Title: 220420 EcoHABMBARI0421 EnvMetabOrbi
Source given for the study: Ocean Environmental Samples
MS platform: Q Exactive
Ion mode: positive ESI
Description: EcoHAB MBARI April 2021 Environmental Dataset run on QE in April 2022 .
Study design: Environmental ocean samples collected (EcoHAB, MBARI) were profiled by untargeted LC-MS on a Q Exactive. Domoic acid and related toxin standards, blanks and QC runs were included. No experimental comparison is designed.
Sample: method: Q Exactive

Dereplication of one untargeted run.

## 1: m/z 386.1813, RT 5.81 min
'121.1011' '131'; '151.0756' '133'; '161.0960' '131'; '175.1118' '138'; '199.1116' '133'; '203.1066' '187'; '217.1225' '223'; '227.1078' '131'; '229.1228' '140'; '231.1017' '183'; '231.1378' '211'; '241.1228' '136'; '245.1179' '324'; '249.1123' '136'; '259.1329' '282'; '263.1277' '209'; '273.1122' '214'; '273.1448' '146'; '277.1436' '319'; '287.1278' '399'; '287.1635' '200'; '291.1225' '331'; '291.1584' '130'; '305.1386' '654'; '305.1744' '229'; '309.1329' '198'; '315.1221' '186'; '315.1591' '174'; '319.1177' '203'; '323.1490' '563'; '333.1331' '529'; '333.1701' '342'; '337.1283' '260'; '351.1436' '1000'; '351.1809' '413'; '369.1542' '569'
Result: Ion C18H28NO8+, likely [M+NH4]+ of C18H24O8; structure open.
Assigned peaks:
- 369.1542 C18H25O8+ (loss of NH3)
- 351.1436 C18H23O7+ (loss of H2O + NH3)
- 337.1283 C17H21O7+ (loss of CH7NO)
- 333.1331 C18H21O6+ (loss of 2 H2O + NH3)
- 323.1490 C17H23O6+ (loss of CH5NO2)
- 319.1177 C17H19O6+ (loss of CH9NO2)
- 315.1221 C18H19O5+ (loss of H9NO3)
- 309.1329 C16H21O6+ (loss of C2H7NO2)
- 305.1386 C17H21O5+ (loss of CH7NO3)
- 291.1225 C16H19O5+ (loss of C2H9NO3)
- 287.1278 C17H19O4+ (loss of CH9NO4)
- 277.1436 C16H21O4+ (loss of C2H7NO4)
- 273.1122 C16H17O4+ (loss of C2H11NO4)
- 263.1277 C15H19O4+ (loss of C3H9NO4)
- 259.1329 C16H19O3+ (loss of C2H9NO5)
- 249.1123 C14H17O4+ (loss of C4H11NO4)
- 245.1179 C15H17O3+ (loss of C3H11NO5)
- 241.1228 C16H17O2+ (loss of C2H11NO6)
- 231.1378 C15H19O2+ (loss of C3H9NO6)
- 229.1228 C15H17O2+ (loss of C3H11NO6)
- 227.1078 C15H15O2+ (loss of C3H13NO6)
- 217.1225 C14H17O2+ (loss of C4H11NO6)
- 203.1066 C13H15O2+ (loss of C5H13NO6)
- 199.1116 C14H15O+ (loss of C4H13NO7)
- 175.1118 C12H15O+
- 161.0960 C11H13O+
- 151.0756 C9H11O2+
- 121.1011 C9H13+

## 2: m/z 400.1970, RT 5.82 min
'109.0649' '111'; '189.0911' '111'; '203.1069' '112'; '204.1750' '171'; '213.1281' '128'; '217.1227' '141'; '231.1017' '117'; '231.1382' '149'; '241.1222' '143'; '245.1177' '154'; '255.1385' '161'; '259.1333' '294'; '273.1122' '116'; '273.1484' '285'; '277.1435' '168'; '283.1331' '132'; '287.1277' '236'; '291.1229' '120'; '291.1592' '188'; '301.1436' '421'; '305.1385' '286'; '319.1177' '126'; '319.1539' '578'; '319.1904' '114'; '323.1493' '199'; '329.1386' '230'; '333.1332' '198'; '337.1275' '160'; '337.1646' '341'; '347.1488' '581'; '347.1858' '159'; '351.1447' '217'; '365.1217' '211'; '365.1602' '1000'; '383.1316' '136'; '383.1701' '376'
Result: Ion C19H30NO8+, likely [M+NH4]+ of C19H26O8; structure open.
Assigned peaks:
- 383.1701 C19H27O8+ (loss of NH3)
- 365.1602 C19H25O7+ (loss of H2O + NH3)
- 351.1447 C18H23O7+ (loss of CH7NO)
- 347.1488 C19H23O6+ (loss of 2 H2O + NH3)
- 337.1646 C18H25O6+ (loss of CH5NO2)
- 337.1275 C17H21O7+ (loss of C2H9NO)
- 333.1332 C18H21O6+ (loss of CH9NO2)
- 329.1386 C19H21O5+ (loss of H9NO3)
- 323.1493 C17H23O6+ (loss of C2H7NO2)
- 319.1539 C18H23O5+ (loss of CH7NO3)
- 319.1177 C17H19O6+ (loss of C2H11NO2)
- 305.1385 C17H21O5+ (loss of C2H9NO3)
- 301.1436 C18H21O4+ (loss of CH9NO4)
- 291.1592 C17H23O4+ (loss of C2H7NO4)
- 291.1229 C16H19O5+ (loss of C3H11NO3)
- 287.1277 C17H19O4+ (loss of C2H11NO4)
- 283.1331 C18H19O3+ (loss of CH11NO5)
- 277.1435 C16H21O4+ (loss of C3H9NO4)
- 273.1484 C17H21O3+ (loss of C2H9NO5)
- 273.1122 C16H17O4+ (loss of C3H13NO4)
- 259.1333 C16H19O3+ (loss of C3H11NO5)
- 255.1385 C17H19O2+ (loss of C2H11NO6)
- 241.1222 C16H17O2+ (loss of C3H13NO6)
- 231.1382 C15H19O2+ (loss of C4H11NO6)
- 217.1227 C14H17O2+ (loss of C5H13NO6)
- 213.1281 C15H17O+ (loss of C4H13NO7)
- 204.1750 C14H22N+ (loss of C5H8O8)
- 203.1069 C13H15O2+ (loss of C6H15NO6)
- 189.0911 C12H13O2+
- 109.0649 C7H9O+

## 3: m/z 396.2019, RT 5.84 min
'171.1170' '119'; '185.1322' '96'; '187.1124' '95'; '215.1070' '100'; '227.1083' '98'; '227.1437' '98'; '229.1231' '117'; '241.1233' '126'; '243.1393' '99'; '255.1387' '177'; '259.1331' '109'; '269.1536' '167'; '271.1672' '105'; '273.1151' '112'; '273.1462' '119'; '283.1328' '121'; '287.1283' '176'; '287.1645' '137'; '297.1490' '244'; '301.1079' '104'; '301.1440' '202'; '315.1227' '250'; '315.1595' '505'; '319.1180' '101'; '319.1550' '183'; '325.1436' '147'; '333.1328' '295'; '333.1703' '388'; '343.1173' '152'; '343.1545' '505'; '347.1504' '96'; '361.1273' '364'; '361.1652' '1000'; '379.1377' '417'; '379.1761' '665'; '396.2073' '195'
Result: Ion C20H30NO7+, likely [M+NH4]+ of C20H26O7; structure open.
Assigned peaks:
- 379.1761 C20H27O7+ (loss of NH3)
- 361.1652 C20H25O6+ (loss of H2O + NH3)
- 347.1504 C19H23O6+ (loss of CH7NO)
- 343.1545 C20H23O5+ (loss of 2 H2O + NH3)
- 333.1703 C19H25O5+ (loss of CH5NO2)
- 333.1328 C18H21O6+ (loss of C2H9NO)
- 325.1436 C20H21O4+ (loss of H9NO3)
- 319.1550 C18H23O5+ (loss of C2H7NO2)
- 319.1180 C17H19O6+ (loss of C3H11NO)
- 315.1595 C19H23O4+ (loss of CH7NO3)
- 315.1227 C18H19O5+ (loss of C2H11NO2)
- 301.1440 C18H21O4+ (loss of C2H9NO3)
- 301.1079 C17H17O5+ (loss of C3H13NO2)
- 297.1490 C19H21O3+ (loss of CH9NO4)
- 287.1645 C18H23O3+ (loss of C2H7NO4)
- 287.1283 C17H19O4+ (loss of C3H11NO3)
- 283.1328 C18H19O3+ (loss of C2H11NO4)
- 269.1536 C18H21O2+ (loss of C2H9NO5)
- 259.1331 C16H19O3+ (loss of C4H11NO4)
- 255.1387 C17H19O2+ (loss of C3H11NO5)
- 229.1231 C15H17O2+ (loss of C5H13NO5)
- 227.1437 C16H19O+ (loss of C4H11NO6)
- 215.1070 C14H15O2+ (loss of C6H15NO5)
- 187.1124 C13H15O+
- 185.1322 C14H17+
- 171.1170 C13H15+

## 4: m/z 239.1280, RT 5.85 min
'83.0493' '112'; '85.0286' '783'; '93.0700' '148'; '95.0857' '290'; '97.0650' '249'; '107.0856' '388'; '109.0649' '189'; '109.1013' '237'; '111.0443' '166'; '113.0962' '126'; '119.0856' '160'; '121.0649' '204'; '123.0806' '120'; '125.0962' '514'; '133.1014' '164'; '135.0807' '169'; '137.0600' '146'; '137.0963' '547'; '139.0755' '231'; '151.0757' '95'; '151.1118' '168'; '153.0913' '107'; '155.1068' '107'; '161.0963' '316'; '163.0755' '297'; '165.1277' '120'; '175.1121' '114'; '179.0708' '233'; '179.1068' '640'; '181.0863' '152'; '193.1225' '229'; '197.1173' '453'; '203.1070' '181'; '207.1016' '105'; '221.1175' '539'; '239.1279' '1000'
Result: Ion C13H19O4+, likely [M+H]+ of C13H18O4; structure open.
Assigned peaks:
- 239.1279 C13H19O4+ precursor
- 221.1175 C13H17O3+ (loss of H2O)
- 207.1016 C12H15O3+ (loss of CH4O)
- 203.1070 C13H15O2+ (loss of 2 H2O)
- 197.1173 C11H17O3+ (loss of C2H2O)
- 193.1225 C12H17O2+ (loss of CH2O2)
- 181.0863 C10H13O3+ (loss of C3H6O)
- 179.1068 C11H15O2+ (loss of C2H4O2)
- 179.0708 C10H11O3+ (loss of C3H8O)
- 175.1121 C12H15O+ (loss of CH2O2 + H2O)
- 165.1277 C11H17O+ (loss of C2H2O3)
- 163.0755 C10H11O2+ (loss of C3H8O2)
- 161.0963 C11H13O+ (loss of C2H6O3)
- 155.1068 C9H15O2+ (loss of C4H4O2)
- 153.0913 C9H13O2+ (loss of C4H6O2)
- 151.1118 C10H15O+ (loss of C3H4O3)
- 151.0757 C9H11O2+ (loss of C4H8O2)
- 139.0755 C8H11O2+ (loss of C5H8O2)
- 137.0963 C9H13O+ (loss of C4H6O3)
- 137.0600 C8H9O2+ (loss of C5H10O2)
- 135.0807 C9H11O+ (loss of C4H8O3)
- 133.1014 C10H13+ (loss of C3H6O4)
- 125.0962 C8H13O+ (loss of C5H6O3)
- 123.0806 C8H11O+ (loss of C5H8O3)
- 121.0649 C8H9O+ (loss of C5H10O3)
- 119.0856 C9H11+ (loss of C4H8O4)
- 113.0962 C7H13O+ (loss of C6H6O3)
- 111.0443 C6H7O2+ (loss of C7H12O2)
- 109.1013 C8H13+ (loss of C5H6O4)
- 109.0649 C7H9O+ (loss of C6H10O3)
- 107.0856 C8H11+ (loss of C5H8O4)
- 97.0650 C6H9O+ (loss of C7H10O3)
- 95.0857 C7H11+ (loss of C6H8O4)
- 93.0700 C7H9+ (loss of C6H10O4)
- 85.0286 C4H5O2+ (loss of C9H14O2)
- 83.0493 C5H7O+ (loss of C8H12O3)

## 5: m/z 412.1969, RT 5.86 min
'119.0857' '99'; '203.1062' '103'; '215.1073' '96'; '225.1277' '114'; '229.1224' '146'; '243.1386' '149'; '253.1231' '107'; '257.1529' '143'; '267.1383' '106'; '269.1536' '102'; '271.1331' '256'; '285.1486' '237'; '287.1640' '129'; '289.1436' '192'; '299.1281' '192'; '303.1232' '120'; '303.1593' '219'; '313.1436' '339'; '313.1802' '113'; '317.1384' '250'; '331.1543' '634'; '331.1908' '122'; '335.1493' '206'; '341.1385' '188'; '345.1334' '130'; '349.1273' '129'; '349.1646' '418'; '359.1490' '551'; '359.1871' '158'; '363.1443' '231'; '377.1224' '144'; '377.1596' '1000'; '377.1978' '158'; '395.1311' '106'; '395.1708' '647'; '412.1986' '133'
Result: Ion C20H30NO8+, likely [M+NH4]+ of C20H26O8; structure open.
Assigned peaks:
- 412.1986 C20H30NO8+ precursor
- 395.1708 C20H27O8+ (loss of NH3)
- 377.1596 C20H25O7+ (loss of H2O + NH3)
- 363.1443 C19H23O7+ (loss of CH7NO)
- 359.1490 C20H23O6+ (loss of 2 H2O + NH3)
- 349.1646 C19H25O6+ (loss of CH5NO2)
- 345.1334 C19H21O6+ (loss of CH9NO2)
- 341.1385 C20H21O5+ (loss of H9NO3)
- 335.1493 C18H23O6+ (loss of C2H7NO2)
- 331.1543 C19H23O5+ (loss of CH7NO3)
- 317.1384 C18H21O5+ (loss of C2H9NO3)
- 313.1436 C19H21O4+ (loss of CH9NO4)
- 303.1593 C18H23O4+ (loss of C2H7NO4)
- 303.1232 C17H19O5+ (loss of C3H11NO3)
- 299.1281 C18H19O4+ (loss of C2H11NO4)
- 289.1436 C17H21O4+ (loss of C3H9NO4)
- 287.1640 C18H23O3+ (loss of C2H7NO5)
- 285.1486 C18H21O3+ (loss of C2H9NO5)
- 271.1331 C17H19O3+ (loss of C3H11NO5)
- 269.1536 C18H21O2+ (loss of C2H9NO6)
- 267.1383 C18H19O2+ (loss of C2H11NO6)
- 253.1231 C17H17O2+ (loss of C3H13NO6)
- 243.1386 C16H19O2+ (loss of C4H11NO6)
- 229.1224 C15H17O2+ (loss of C5H13NO6)
- 225.1277 C16H17O+ (loss of C4H13NO7)
- 215.1073 C14H15O2+ (loss of C6H15NO6)
- 203.1062 C13H15O2+
- 119.0857 C9H11+

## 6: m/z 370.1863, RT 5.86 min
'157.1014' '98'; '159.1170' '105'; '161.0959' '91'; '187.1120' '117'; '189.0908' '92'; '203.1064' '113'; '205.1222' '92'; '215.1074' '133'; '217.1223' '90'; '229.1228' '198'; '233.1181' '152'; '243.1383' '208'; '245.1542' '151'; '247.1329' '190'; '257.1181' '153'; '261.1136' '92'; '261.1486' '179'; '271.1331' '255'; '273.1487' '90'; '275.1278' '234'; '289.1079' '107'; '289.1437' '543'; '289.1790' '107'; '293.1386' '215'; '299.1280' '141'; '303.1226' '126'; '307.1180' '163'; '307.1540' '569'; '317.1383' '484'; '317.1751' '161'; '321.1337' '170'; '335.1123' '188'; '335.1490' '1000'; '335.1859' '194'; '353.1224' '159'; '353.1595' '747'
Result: Ion C18H28NO7+, likely [M+NH4]+ of C18H24O7; structure open.
Assigned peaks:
- 353.1595 C18H25O7+ (loss of NH3)
- 335.1490 C18H23O6+ (loss of H2O + NH3)
- 321.1337 C17H21O6+ (loss of CH7NO)
- 317.1383 C18H21O5+ (loss of 2 H2O + NH3)
- 307.1540 C17H23O5+ (loss of CH5NO2)
- 307.1180 C16H19O6+ (loss of C2H9NO)
- 303.1226 C17H19O5+ (loss of CH9NO2)
- 299.1280 C18H19O4+ (loss of H9NO3)
- 293.1386 C16H21O5+ (loss of C2H7NO2)
- 289.1437 C17H21O4+ (loss of CH7NO3)
- 289.1079 C16H17O5+ (loss of C2H11NO2)
- 275.1278 C16H19O4+ (loss of C2H9NO3)
- 273.1487 C17H21O3+ (loss of CH7NO4)
- 271.1331 C17H19O3+ (loss of CH9NO4)
- 261.1486 C16H21O3+ (loss of C2H7NO4)
- 257.1181 C16H17O3+ (loss of C2H11NO4)
- 247.1329 C15H19O3+ (loss of C3H9NO4)
- 245.1542 C16H21O2+ (loss of C2H7NO5)
- 243.1383 C16H19O2+ (loss of C2H9NO5)
- 233.1181 C14H17O3+ (loss of C4H11NO4)
- 229.1228 C15H17O2+ (loss of C3H11NO5)
- 217.1223 C14H17O2+ (loss of C4H11NO5)
- 205.1222 C13H17O2+ (loss of C5H11NO5)
- 203.1064 C13H15O2+ (loss of C5H13NO5)
- 189.0908 C12H13O2+ (loss of C6H15NO5)
- 187.1120 C13H15O+ (loss of C5H13NO6)
- 161.0959 C11H13O+
- 159.1170 C12H15+
- 157.1014 C12H13+

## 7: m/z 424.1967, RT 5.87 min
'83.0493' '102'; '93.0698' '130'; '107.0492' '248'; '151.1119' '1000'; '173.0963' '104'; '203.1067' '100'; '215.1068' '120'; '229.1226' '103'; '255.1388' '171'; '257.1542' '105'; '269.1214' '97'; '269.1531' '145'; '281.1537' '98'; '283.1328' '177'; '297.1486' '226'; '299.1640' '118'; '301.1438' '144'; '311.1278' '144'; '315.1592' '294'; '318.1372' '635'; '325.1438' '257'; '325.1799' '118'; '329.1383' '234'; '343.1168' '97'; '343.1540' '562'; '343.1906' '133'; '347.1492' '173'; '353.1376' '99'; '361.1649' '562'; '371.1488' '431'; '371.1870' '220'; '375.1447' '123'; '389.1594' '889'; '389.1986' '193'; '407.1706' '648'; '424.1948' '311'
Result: Ion C21H30NO8+, likely [M+NH4]+ of C21H26O8; structure open.
Assigned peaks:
- 424.1948 C21H30NO8+ precursor
- 407.1706 C21H27O8+ (loss of NH3)
- 389.1594 C21H25O7+ (loss of H2O + NH3)
- 375.1447 C20H23O7+ (loss of CH7NO)
- 371.1488 C21H23O6+ (loss of 2 H2O + NH3)
- 361.1649 C20H25O6+ (loss of CH5NO2)
- 347.1492 C19H23O6+ (loss of C2H7NO2)
- 343.1540 C20H23O5+ (loss of CH7NO3)
- 329.1383 C19H21O5+ (loss of C2H9NO3)
- 325.1438 C20H21O4+ (loss of CH9NO4)
- 315.1592 C19H23O4+ (loss of C2H7NO4)
- 311.1278 C19H19O4+ (loss of C2H11NO4)
- 301.1438 C18H21O4+ (loss of C3H9NO4)
- 299.1640 C19H23O3+ (loss of C2H7NO5)
- 297.1486 C19H21O3+ (loss of C2H9NO5)
- 283.1328 C18H19O3+ (loss of C3H11NO5)
- 281.1537 C19H21O2+ (loss of C2H9NO6)
- 269.1531 C18H21O2+ (loss of C3H9NO6)
- 257.1542 C17H21O2+ (loss of C4H9NO6)
- 255.1388 C17H19O2+ (loss of C4H11NO6)
- 229.1226 C15H17O2+ (loss of C6H13NO6)
- 215.1068 C14H15O2+
- 203.1067 C13H15O2+
- 173.0963 C12H13O+
- 151.1119 C10H15O+
- 107.0492 C7H7O+
- 93.0698 C7H9+
- 83.0493 C5H7O+

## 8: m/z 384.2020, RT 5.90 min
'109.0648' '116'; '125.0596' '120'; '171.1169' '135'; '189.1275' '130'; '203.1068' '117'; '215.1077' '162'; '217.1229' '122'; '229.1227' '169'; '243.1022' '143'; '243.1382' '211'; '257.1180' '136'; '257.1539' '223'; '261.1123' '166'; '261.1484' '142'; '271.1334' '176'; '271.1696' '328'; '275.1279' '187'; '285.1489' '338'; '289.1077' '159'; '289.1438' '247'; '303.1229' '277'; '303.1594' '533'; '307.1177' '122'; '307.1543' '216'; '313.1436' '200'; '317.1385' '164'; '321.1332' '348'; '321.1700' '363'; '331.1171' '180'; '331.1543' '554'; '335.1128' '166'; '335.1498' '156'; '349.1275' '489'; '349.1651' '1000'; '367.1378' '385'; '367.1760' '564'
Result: Ion C19H30NO7+, likely [M+NH4]+ of C19H26O7; structure open.
Assigned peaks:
- 367.1760 C19H27O7+ (loss of NH3)
- 349.1651 C19H25O6+ (loss of H2O + NH3)
- 335.1498 C18H23O6+ (loss of CH7NO)
- 331.1543 C19H23O5+ (loss of 2 H2O + NH3)
- 321.1700 C18H25O5+ (loss of CH5NO2)
- 321.1332 C17H21O6+ (loss of C2H9NO)
- 317.1385 C18H21O5+ (loss of CH9NO2)
- 313.1436 C19H21O4+ (loss of H9NO3)
- 307.1543 C17H23O5+ (loss of C2H7NO2)
- 307.1177 C16H19O6+ (loss of C3H11NO)
- 303.1594 C18H23O4+ (loss of CH7NO3)
- 303.1229 C17H19O5+ (loss of C2H11NO2)
- 289.1438 C17H21O4+ (loss of C2H9NO3)
- 289.1077 C16H17O5+ (loss of C3H13NO2)
- 285.1489 C18H21O3+ (loss of CH9NO4)
- 275.1279 C16H19O4+ (loss of C3H11NO3)
- 271.1696 C18H23O2+ (loss of CH7NO5)
- 271.1334 C17H19O3+ (loss of C2H11NO4)
- 261.1484 C16H21O3+ (loss of C3H9NO4)
- 257.1539 C17H21O2+ (loss of C2H9NO5)
- 257.1180 C16H17O3+ (loss of C3H13NO4)
- 243.1382 C16H19O2+ (loss of C3H11NO5)
- 217.1229 C14H17O2+ (loss of C5H13NO5)
- 203.1068 C13H15O2+ (loss of C6H15NO5)
- 189.1275 C13H17O+ (loss of C6H13NO6)
- 171.1169 C13H15+
- 125.0596 C7H9O2+
- 109.0648 C7H9O+

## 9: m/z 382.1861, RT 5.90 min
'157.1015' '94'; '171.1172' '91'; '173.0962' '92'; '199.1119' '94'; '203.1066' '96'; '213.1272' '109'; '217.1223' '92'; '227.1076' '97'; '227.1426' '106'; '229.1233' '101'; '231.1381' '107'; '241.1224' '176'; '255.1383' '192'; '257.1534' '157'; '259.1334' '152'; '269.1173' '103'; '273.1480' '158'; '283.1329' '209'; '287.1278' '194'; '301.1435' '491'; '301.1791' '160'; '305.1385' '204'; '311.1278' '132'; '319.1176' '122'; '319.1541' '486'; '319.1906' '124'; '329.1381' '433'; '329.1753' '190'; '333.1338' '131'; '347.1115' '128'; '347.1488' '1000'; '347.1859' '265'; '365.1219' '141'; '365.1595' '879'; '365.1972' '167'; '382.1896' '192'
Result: Ion C19H28NO7+, likely [M+NH4]+ of C19H24O7; structure open.
Assigned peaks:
- 382.1896 C19H28NO7+ precursor
- 365.1595 C19H25O7+ (loss of NH3)
- 347.1488 C19H23O6+ (loss of H2O + NH3)
- 333.1338 C18H21O6+ (loss of CH7NO)
- 329.1381 C19H21O5+ (loss of 2 H2O + NH3)
- 319.1541 C18H23O5+ (loss of CH5NO2)
- 319.1176 C17H19O6+ (loss of C2H9NO)
- 311.1278 C19H19O4+ (loss of H9NO3)
- 305.1385 C17H21O5+ (loss of C2H7NO2)
- 301.1435 C18H21O4+ (loss of CH7NO3)
- 287.1278 C17H19O4+ (loss of C2H9NO3)
- 283.1329 C18H19O3+ (loss of CH9NO4)
- 273.1480 C17H21O3+ (loss of C2H7NO4)
- 269.1173 C17H17O3+ (loss of C2H11NO4)
- 259.1334 C16H19O3+ (loss of C3H9NO4)
- 257.1534 C17H21O2+ (loss of C2H7NO5)
- 255.1383 C17H19O2+ (loss of C2H9NO5)
- 241.1224 C16H17O2+ (loss of C3H11NO5)
- 231.1381 C15H19O2+ (loss of C4H9NO5)
- 229.1233 C15H17O2+ (loss of C4H11NO5)
- 227.1426 C16H19O+ (loss of C3H9NO6)
- 217.1223 C14H17O2+ (loss of C5H11NO5)
- 213.1272 C15H17O+ (loss of C4H11NO6)
- 203.1066 C13H15O2+ (loss of C6H13NO5)
- 199.1119 C14H15O+ (loss of C5H13NO6)
- 173.0962 C12H13O+
- 171.1172 C13H15+
- 157.1015 C12H13+

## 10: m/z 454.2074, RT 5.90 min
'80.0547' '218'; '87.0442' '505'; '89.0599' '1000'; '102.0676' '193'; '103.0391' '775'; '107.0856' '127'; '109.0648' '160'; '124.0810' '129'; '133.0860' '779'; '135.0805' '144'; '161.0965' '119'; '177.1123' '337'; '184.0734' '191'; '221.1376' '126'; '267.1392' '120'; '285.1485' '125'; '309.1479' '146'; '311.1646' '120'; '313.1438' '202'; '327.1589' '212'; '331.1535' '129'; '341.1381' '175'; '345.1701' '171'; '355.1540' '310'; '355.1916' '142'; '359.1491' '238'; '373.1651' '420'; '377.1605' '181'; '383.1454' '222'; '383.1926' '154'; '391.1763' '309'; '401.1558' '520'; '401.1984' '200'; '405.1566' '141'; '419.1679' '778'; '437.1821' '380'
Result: Ion C22H32NO9+, likely [M+NH4]+ of C22H28O9; structure open.
Assigned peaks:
- 437.1821 C22H29O9+ (loss of NH3)
- 391.1763 C21H27O7+ (loss of CH5NO2)
- 377.1605 C20H25O7+ (loss of C2H7NO2)
- 373.1651 C21H25O6+ (loss of CH7NO3)
- 359.1491 C20H23O6+ (loss of C2H9NO3)
- 355.1540 C21H23O5+ (loss of CH9NO4)
- 345.1701 C20H25O5+ (loss of C2H7NO4)
- 341.1381 C20H21O5+ (loss of C2H11NO4)
- 331.1535 C19H23O5+ (loss of C3H9NO4)
- 327.1589 C20H23O4+ (loss of C2H9NO5)
- 313.1438 C19H21O4+ (loss of C3H11NO5)
- 311.1646 C20H23O3+ (loss of C2H9NO6)
- 309.1479 C20H21O3+ (loss of C2H11NO6)
- 285.1485 C18H21O3+ (loss of C4H11NO6)
- 184.0734 C9H12O4+•
- 177.1123 C8H17O4+
- 161.0965 C11H13O+
- 135.0805 C9H11O+
- 133.0860 C6H13O3+
- 109.0648 C7H9O+
- 107.0856 C8H11+
- 103.0391 C4H7O3+
- 89.0599 C4H9O2+
- 87.0442 C4H7O2+

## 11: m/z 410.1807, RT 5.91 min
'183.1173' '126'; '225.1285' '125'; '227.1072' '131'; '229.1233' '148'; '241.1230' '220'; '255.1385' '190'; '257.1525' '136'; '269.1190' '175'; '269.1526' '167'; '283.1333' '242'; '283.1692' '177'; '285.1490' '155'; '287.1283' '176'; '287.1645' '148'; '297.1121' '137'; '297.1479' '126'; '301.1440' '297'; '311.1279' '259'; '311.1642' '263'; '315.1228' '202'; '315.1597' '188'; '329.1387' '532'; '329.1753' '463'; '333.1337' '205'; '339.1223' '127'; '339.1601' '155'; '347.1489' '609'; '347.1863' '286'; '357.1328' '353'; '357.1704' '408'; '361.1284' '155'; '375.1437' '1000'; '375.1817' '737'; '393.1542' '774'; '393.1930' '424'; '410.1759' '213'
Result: Ion C20H28NO8+, likely [M+NH4]+ of C20H24O8; structure open.
Assigned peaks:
- 393.1542 C20H25O8+ (loss of NH3)
- 375.1437 C20H23O7+ (loss of H2O + NH3)
- 361.1284 C19H21O7+ (loss of CH7NO)
- 357.1328 C20H21O6+ (loss of 2 H2O + NH3)
- 347.1489 C19H23O6+ (loss of CH5NO2)
- 339.1223 C20H19O5+ (loss of H9NO3)
- 333.1337 C18H21O6+ (loss of C2H7NO2)
- 329.1387 C19H21O5+ (loss of CH7NO3)
- 315.1597 C19H23O4+ (loss of CH5NO4)
- 315.1228 C18H19O5+ (loss of C2H9NO3)
- 311.1279 C19H19O4+ (loss of CH9NO4)
- 301.1440 C18H21O4+ (loss of C2H7NO4)
- 297.1479 C19H21O3+ (loss of CH7NO5)
- 297.1121 C18H17O4+ (loss of C2H11NO4)
- 287.1645 C18H23O3+ (loss of C2H5NO5)
- 287.1283 C17H19O4+ (loss of C3H9NO4)
- 285.1490 C18H21O3+ (loss of C2H7NO5)
- 283.1692 C19H23O2+ (loss of CH5NO6)
- 283.1333 C18H19O3+ (loss of C2H9NO5)
- 255.1385 C17H19O2+ (loss of C3H9NO6)
- 241.1230 C16H17O2+ (loss of C4H11NO6)
- 229.1233 C15H17O2+ (loss of C5H11NO6)
- 227.1072 C15H15O2+ (loss of C5H13NO6)
- 225.1285 C16H17O+ (loss of C4H11NO7)
- 183.1173 C14H15+

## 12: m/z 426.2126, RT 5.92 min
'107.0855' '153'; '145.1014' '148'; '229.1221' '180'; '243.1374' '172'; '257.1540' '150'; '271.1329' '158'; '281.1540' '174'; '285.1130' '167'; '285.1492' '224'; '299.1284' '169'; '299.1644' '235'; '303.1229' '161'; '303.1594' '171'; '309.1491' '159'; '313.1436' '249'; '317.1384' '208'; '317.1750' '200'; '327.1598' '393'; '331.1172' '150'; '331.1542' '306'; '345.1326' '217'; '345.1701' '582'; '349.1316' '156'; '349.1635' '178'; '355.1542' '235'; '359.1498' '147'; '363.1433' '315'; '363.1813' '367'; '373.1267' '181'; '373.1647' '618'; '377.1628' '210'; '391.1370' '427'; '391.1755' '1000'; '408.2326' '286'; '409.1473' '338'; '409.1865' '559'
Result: Ion C21H32NO8+, likely [M+NH4]+ of C21H28O8; structure open.
Assigned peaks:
- 409.1865 C21H29O8+ (loss of NH3)
- 391.1755 C21H27O7+ (loss of H2O + NH3)
- 373.1647 C21H25O6+ (loss of 2 H2O + NH3)
- 363.1813 C20H27O6+ (loss of CH5NO2)
- 363.1433 C19H23O7+ (loss of C2H9NO)
- 359.1498 C20H23O6+ (loss of CH9NO2)
- 355.1542 C21H23O5+ (loss of H9NO3)
- 345.1701 C20H25O5+ (loss of CH7NO3)
- 345.1326 C19H21O6+ (loss of C2H11NO2)
- 331.1542 C19H23O5+ (loss of C2H9NO3)
- 331.1172 C18H19O6+ (loss of C3H13NO2)
- 327.1598 C20H23O4+ (loss of CH9NO4)
- 317.1750 C19H25O4+ (loss of C2H7NO4)
- 317.1384 C18H21O5+ (loss of C3H11NO3)
- 313.1436 C19H21O4+ (loss of C2H11NO4)
- 309.1491 C20H21O3+ (loss of CH11NO5)
- 303.1594 C18H23O4+ (loss of C3H9NO4)
- 299.1644 C19H23O3+ (loss of C2H9NO5)
- 299.1284 C18H19O4+ (loss of C3H13NO4)
- 285.1492 C18H21O3+ (loss of C3H11NO5)
- 281.1540 C19H21O2+ (loss of C2H11NO6)
- 257.1540 C17H21O2+ (loss of C4H11NO6)
- 243.1374 C16H19O2+ (loss of C5H13NO6)
- 229.1221 C15H17O2+ (loss of C6H15NO6)
- 145.1014 C11H13+
- 107.0855 C8H11+

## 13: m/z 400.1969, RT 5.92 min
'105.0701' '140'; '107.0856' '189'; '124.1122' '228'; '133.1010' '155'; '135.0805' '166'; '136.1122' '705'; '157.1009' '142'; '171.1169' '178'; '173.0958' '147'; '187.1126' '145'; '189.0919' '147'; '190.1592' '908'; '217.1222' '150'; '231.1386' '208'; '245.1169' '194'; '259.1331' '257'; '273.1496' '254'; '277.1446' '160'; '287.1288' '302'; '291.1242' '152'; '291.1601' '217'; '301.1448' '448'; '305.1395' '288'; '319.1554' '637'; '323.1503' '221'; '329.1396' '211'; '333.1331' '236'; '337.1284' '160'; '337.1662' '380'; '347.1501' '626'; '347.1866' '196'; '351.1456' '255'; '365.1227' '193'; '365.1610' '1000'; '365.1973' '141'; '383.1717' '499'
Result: The ion is C19H30NO8+.
Assigned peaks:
- 383.1717 C19H27O8+ (loss of NH3)
- 365.1610 C19H25O7+ (loss of H2O + NH3)
- 347.1501 C19H23O6+ (loss of 2 H2O + NH3)
- 337.1284 C17H21O7+ (loss of C2H9NO)
- 333.1331 C18H21O6+ (loss of CH9NO2)
- 329.1396 C19H21O5+ (loss of H9NO3)
- 323.1503 C17H23O6+ (loss of C2H7NO2)
- 319.1554 C18H23O5+ (loss of CH7NO3)
- 305.1395 C17H21O5+ (loss of C2H9NO3)
- 301.1448 C18H21O4+ (loss of CH9NO4)
- 291.1601 C17H23O4+ (loss of C2H7NO4)
- 287.1288 C17H19O4+ (loss of C2H11NO4)
- 277.1446 C16H21O4+ (loss of C3H9NO4)
- 273.1496 C17H21O3+ (loss of C2H9NO5)
- 259.1331 C16H19O3+ (loss of C3H11NO5)
- 231.1386 C15H19O2+ (loss of C4H11NO6)
- 217.1222 C14H17O2+ (loss of C5H13NO6)
- 190.1592 C13H20N+
- 189.0919 C12H13O2+
- 187.1126 C13H15O+
- 173.0958 C12H13O+
- 171.1169 C13H15+
- 157.1009 C12H13+
- 135.0805 C9H11O+
- 133.1010 C10H13+
- 107.0856 C8H11+
- 105.0701 C8H9+

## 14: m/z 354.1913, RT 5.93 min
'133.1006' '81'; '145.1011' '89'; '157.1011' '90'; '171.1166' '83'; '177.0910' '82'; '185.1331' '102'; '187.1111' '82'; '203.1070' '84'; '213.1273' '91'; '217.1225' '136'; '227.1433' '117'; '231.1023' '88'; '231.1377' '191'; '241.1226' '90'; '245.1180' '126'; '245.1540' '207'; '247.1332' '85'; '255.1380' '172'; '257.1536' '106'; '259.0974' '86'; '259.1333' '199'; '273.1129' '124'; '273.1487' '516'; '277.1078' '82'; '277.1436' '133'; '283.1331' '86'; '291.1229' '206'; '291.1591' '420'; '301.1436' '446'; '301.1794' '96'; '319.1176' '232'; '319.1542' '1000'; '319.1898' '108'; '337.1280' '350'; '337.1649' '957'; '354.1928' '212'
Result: Ion C18H28NO6+, likely [M+NH4]+ of C18H24O6; structure open.
Assigned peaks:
- 354.1928 C18H28NO6+ precursor
- 337.1649 C18H25O6+ (loss of NH3)
- 319.1542 C18H23O5+ (loss of H2O + NH3)
- 301.1436 C18H21O4+ (loss of 2 H2O + NH3)
- 291.1591 C17H23O4+ (loss of CH5NO2)
- 291.1229 C16H19O5+ (loss of C2H9NO)
- 283.1331 C18H19O3+ (loss of H9NO3)
- 277.1436 C16H21O4+ (loss of C2H7NO2)
- 277.1078 C15H17O5+ (loss of C3H11NO)
- 273.1487 C17H21O3+ (loss of CH7NO3)
- 273.1129 C16H17O4+ (loss of C2H11NO2)
- 259.1333 C16H19O3+ (loss of C2H9NO3)
- 259.0974 C15H15O4+ (loss of C3H13NO2)
- 257.1536 C17H21O2+ (loss of CH7NO4)
- 255.1380 C17H19O2+ (loss of CH9NO4)
- 247.1332 C15H19O3+ (loss of C3H9NO3)
- 245.1540 C16H21O2+ (loss of C2H7NO4)
- 245.1180 C15H17O3+ (loss of C3H11NO3)
- 241.1226 C16H17O2+ (loss of C2H11NO4)
- 231.1377 C15H19O2+ (loss of C3H9NO4)
- 227.1433 C16H19O+ (loss of C2H9NO5)
- 217.1225 C14H17O2+ (loss of C4H11NO4)
- 213.1273 C15H17O+ (loss of C3H11NO5)
- 203.1070 C13H15O2+ (loss of C5H13NO4)
- 187.1111 C13H15O+ (loss of C5H13NO5)
- 185.1331 C14H17+ (loss of C4H11NO6)
- 177.0910 C11H13O2+ (loss of C7H15NO4)
- 171.1166 C13H15+ (loss of C5H13NO6)
- 157.1011 C12H13+ (loss of C6H15NO6)
- 145.1011 C11H13+
- 133.1006 C10H13+

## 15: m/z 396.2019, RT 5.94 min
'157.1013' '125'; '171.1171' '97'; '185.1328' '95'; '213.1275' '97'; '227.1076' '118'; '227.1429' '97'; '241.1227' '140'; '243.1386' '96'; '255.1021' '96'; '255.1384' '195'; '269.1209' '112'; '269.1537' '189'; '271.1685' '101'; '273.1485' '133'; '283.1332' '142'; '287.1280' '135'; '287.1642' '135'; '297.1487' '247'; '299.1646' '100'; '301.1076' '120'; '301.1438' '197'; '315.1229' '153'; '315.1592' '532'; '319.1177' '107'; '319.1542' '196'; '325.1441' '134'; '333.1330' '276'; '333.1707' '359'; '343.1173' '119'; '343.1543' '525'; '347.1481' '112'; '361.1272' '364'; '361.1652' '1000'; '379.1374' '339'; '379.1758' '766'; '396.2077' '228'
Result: Ion C20H30NO7+, likely [M+NH4]+ of C20H26O7; structure open.
Assigned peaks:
- 379.1758 C20H27O7+ (loss of NH3)
- 361.1652 C20H25O6+ (loss of H2O + NH3)
- 343.1543 C20H23O5+ (loss of 2 H2O + NH3)
- 333.1707 C19H25O5+ (loss of CH5NO2)
- 333.1330 C18H21O6+ (loss of C2H9NO)
- 325.1441 C20H21O4+ (loss of H9NO3)
- 319.1542 C18H23O5+ (loss of C2H7NO2)
- 319.1177 C17H19O6+ (loss of C3H11NO)
- 315.1592 C19H23O4+ (loss of CH7NO3)
- 315.1229 C18H19O5+ (loss of C2H11NO2)
- 301.1438 C18H21O4+ (loss of C2H9NO3)
- 301.1076 C17H17O5+ (loss of C3H13NO2)
- 299.1646 C19H23O3+ (loss of CH7NO4)
- 297.1487 C19H21O3+ (loss of CH9NO4)
- 287.1642 C18H23O3+ (loss of C2H7NO4)
- 287.1280 C17H19O4+ (loss of C3H11NO3)
- 283.1332 C18H19O3+ (loss of C2H11NO4)
- 273.1485 C17H21O3+ (loss of C3H9NO4)
- 269.1537 C18H21O2+ (loss of C2H9NO5)
- 255.1384 C17H19O2+ (loss of C3H11NO5)
- 243.1386 C16H19O2+ (loss of C4H11NO5)
- 227.1429 C16H19O+ (loss of C4H11NO6)
- 213.1275 C15H17O+ (loss of C5H13NO6)
- 185.1328 C14H17+
- 171.1171 C13H15+
- 157.1013 C12H13+

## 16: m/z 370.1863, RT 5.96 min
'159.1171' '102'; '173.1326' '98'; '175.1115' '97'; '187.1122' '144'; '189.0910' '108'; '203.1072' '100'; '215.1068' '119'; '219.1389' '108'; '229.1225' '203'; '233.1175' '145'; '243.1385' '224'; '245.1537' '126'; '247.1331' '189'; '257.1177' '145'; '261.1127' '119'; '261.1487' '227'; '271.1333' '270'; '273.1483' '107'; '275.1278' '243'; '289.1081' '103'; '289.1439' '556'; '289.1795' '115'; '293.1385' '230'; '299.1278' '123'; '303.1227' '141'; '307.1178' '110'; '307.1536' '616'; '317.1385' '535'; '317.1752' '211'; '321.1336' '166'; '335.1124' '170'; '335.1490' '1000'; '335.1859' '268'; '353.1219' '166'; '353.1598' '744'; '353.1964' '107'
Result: Ion C18H28NO7+, likely [M+NH4]+ of C18H24O7; structure open.
Assigned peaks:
- 353.1598 C18H25O7+ (loss of NH3)
- 335.1490 C18H23O6+ (loss of H2O + NH3)
- 321.1336 C17H21O6+ (loss of CH7NO)
- 317.1385 C18H21O5+ (loss of 2 H2O + NH3)
- 307.1536 C17H23O5+ (loss of CH5NO2)
- 307.1178 C16H19O6+ (loss of C2H9NO)
- 303.1227 C17H19O5+ (loss of CH9NO2)
- 299.1278 C18H19O4+ (loss of H9NO3)
- 293.1385 C16H21O5+ (loss of C2H7NO2)
- 289.1439 C17H21O4+ (loss of CH7NO3)
- 289.1081 C16H17O5+ (loss of C2H11NO2)
- 275.1278 C16H19O4+ (loss of C2H9NO3)
- 273.1483 C17H21O3+ (loss of CH7NO4)
- 271.1333 C17H19O3+ (loss of CH9NO4)
- 261.1487 C16H21O3+ (loss of C2H7NO4)
- 261.1127 C15H17O4+ (loss of C3H11NO3)
- 257.1177 C16H17O3+ (loss of C2H11NO4)
- 247.1331 C15H19O3+ (loss of C3H9NO4)
- 245.1537 C16H21O2+ (loss of C2H7NO5)
- 243.1385 C16H19O2+ (loss of C2H9NO5)
- 233.1175 C14H17O3+ (loss of C4H11NO4)
- 229.1225 C15H17O2+ (loss of C3H11NO5)
- 219.1389 C14H19O2+ (loss of C4H9NO5)
- 203.1072 C13H15O2+ (loss of C5H13NO5)
- 189.0910 C12H13O2+ (loss of C6H15NO5)
- 187.1122 C13H15O+ (loss of C5H13NO6)
- 175.1115 C12H15O+ (loss of C6H13NO6)
- 173.1326 C13H17+ (loss of C5H11NO7)
- 159.1171 C12H15+

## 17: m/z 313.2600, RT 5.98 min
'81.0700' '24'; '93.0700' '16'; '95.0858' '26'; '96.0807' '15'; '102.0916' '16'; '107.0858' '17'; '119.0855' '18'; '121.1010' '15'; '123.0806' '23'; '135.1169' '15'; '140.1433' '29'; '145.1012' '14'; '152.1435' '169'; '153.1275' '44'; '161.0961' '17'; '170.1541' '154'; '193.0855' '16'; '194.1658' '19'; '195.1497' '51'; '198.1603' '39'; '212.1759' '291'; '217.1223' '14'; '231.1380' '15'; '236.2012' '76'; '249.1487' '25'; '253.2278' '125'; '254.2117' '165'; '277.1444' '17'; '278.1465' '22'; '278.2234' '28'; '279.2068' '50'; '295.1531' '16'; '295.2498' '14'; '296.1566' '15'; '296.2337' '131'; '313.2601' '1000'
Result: Ion C16H33N4O2+, likely [M+H]+ of C16H32N4O2; structure open.
Assigned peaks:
- 313.2601 C16H33N4O2+ precursor
- 296.2337 C16H30N3O2+ (loss of NH3)
- 295.2498 C16H31N4O+ (loss of H2O)
- 278.2234 C16H28N3O+ (loss of H2O + NH3)
- 254.2117 C15H28NO2+ (loss of CH5N3)
- 253.2278 C15H29N2O+ (loss of CH4N2O)
- 236.2012 C15H26NO+ (loss of CH7N3O)
- 212.1759 C11H22N3O+ (loss of C5H11NO)
- 198.1603 C10H20N3O+ (loss of C6H13NO)
- 195.1497 C11H19N2O+ (loss of C5H14N2O)
- 194.1658 C11H20N3+ (loss of C5H13NO2)
- 170.1541 C10H20NO+ (loss of C6H13N3O)
- 161.0961 C11H13O+ (loss of C5H20N4O)
- 153.1275 C10H17O+ (loss of C6H16N4O)
- 152.1435 C10H18N+ (loss of C6H15N3O2)
- 145.1012 C11H13+ (loss of C5H20N4O2)
- 140.1433 C9H18N+ (loss of C7H15N3O2)
- 135.1169 C10H15+ (loss of C6H18N4O2)
- 123.0806 C8H11O+ (loss of C8H22N4O)
- 121.1010 C9H13+ (loss of C7H20N4O2)
- 119.0855 C9H11+ (loss of C7H22N4O2)
- 107.0858 C8H11+
- 102.0916 C5H12NO+
- 96.0807 C6H10N+
- 95.0858 C7H11+
- 93.0700 C7H9+
- 81.0700 C6H9+

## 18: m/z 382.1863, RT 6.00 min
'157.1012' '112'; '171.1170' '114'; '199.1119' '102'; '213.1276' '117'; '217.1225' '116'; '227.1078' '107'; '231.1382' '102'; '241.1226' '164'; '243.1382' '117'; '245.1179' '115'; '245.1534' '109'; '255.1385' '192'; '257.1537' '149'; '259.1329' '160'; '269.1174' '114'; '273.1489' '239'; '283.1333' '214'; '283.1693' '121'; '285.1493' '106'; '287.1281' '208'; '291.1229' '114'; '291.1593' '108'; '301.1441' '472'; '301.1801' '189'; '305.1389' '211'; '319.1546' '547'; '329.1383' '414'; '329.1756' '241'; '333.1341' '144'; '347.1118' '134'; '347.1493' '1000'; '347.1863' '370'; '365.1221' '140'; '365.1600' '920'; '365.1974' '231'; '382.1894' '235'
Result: Ion C19H28NO7+, likely [M+NH4]+ of C19H24O7; structure open.
Assigned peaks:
- 382.1894 C19H28NO7+ precursor
- 365.1600 C19H25O7+ (loss of NH3)
- 347.1493 C19H23O6+ (loss of H2O + NH3)
- 333.1341 C18H21O6+ (loss of CH7NO)
- 329.1383 C19H21O5+ (loss of 2 H2O + NH3)
- 319.1546 C18H23O5+ (loss of CH5NO2)
- 305.1389 C17H21O5+ (loss of C2H7NO2)
- 301.1441 C18H21O4+ (loss of CH7NO3)
- 291.1593 C17H23O4+ (loss of C2H5NO3)
- 291.1229 C16H19O5+ (loss of C3H9NO2)
- 287.1281 C17H19O4+ (loss of C2H9NO3)
- 285.1493 C18H21O3+ (loss of CH7NO4)
- 283.1333 C18H19O3+ (loss of CH9NO4)
- 273.1489 C17H21O3+ (loss of C2H7NO4)
- 269.1174 C17H17O3+ (loss of C2H11NO4)
- 259.1329 C16H19O3+ (loss of C3H9NO4)
- 257.1537 C17H21O2+ (loss of C2H7NO5)
- 255.1385 C17H19O2+ (loss of C2H9NO5)
- 245.1534 C16H21O2+ (loss of C3H7NO5)
- 245.1179 C15H17O3+ (loss of C4H11NO4)
- 243.1382 C16H19O2+ (loss of C3H9NO5)
- 241.1226 C16H17O2+ (loss of C3H11NO5)
- 231.1382 C15H19O2+ (loss of C4H9NO5)
- 217.1225 C14H17O2+ (loss of C5H11NO5)
- 213.1276 C15H17O+ (loss of C4H11NO6)
- 199.1119 C14H15O+ (loss of C5H13NO6)
- 171.1170 C13H15+
- 157.1012 C12H13+
